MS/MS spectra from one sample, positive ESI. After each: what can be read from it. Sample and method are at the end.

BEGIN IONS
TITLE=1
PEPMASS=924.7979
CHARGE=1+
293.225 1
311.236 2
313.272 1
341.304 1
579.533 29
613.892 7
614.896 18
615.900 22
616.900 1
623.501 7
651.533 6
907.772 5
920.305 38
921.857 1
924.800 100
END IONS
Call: triacylglycerol; TG 56:6; C59H102O6; [M+NH4]+. Eluted at 625 s.
Peak assignments: 311.236: C22H31O+ | 579.533: C37H71O4+ | 623.501: C41H67O4+ | 651.533: C43H71O4+ | 907.772: C59H103O6+ (loss of NH3) | 924.800: C59H106NO6+ precursor

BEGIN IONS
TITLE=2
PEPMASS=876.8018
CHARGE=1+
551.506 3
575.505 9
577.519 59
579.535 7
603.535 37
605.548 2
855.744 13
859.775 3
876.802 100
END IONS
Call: Level 3: TG 52:2 | C55H102O6 | [M+NH4]+. Eluted at 633 s.
Peak assignments: 551.506: C35H67O4+ | 575.505: C37H67O4+ | 577.519: C37H69O4+ | 579.535: C37H71O4+ | 603.535: C39H71O4+ | 605.548: C39H73O4+ | 859.775: C55H103O6+ (loss of NH3) | 876.802: C55H106NO6+ precursor

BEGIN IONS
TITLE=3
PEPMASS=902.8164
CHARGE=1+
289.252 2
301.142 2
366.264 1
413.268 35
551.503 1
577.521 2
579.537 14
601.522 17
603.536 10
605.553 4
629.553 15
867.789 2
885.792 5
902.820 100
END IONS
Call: [M+NH4]+ of TG 54:3, C57H104O6 (rule-based lipid annotation). Eluted at 639 s.
Peak assignments: 289.252: C20H33O+ | 301.142: C18H21O4+ | 366.264: C21H36NO4+ | 413.268: C26H37O4+ | 577.521: C37H69O4+ | 579.537: C37H71O4+ | 601.522: C39H69O4+ | 603.536: C39H71O4+ | 605.553: C39H73O4+ | 629.553: C41H73O4+ | 885.792: C57H105O6+ (loss of NH3) | 902.820: C57H108NO6+ precursor

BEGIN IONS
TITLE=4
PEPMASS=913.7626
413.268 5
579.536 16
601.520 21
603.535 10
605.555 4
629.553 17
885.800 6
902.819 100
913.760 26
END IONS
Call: Unknown. Eluted at 639 s.

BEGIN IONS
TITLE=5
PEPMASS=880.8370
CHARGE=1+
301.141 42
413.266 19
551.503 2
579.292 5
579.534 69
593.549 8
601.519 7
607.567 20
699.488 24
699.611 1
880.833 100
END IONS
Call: Lipid: TG 52:0 (C55H106O6, [M+NH4]+). Eluted at 660 s.
Peak assignments: 579.534: C37H71O4+ | 593.549: C38H73O4+ | 607.567: C39H75O4+ | 880.833: C55H110NO6+ precursor

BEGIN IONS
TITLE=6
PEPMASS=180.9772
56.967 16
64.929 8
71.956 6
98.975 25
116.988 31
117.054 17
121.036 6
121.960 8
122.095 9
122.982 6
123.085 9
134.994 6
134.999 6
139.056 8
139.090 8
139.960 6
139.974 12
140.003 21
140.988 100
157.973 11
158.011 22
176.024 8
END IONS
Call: Unassigned. Eluted at 672 s.

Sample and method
Organism or sample type: Mus musculus
This injection: genotype: Abca1/Abcg1 double knockout, cone specific; time: 1 year old; material: retinal tissue
Study: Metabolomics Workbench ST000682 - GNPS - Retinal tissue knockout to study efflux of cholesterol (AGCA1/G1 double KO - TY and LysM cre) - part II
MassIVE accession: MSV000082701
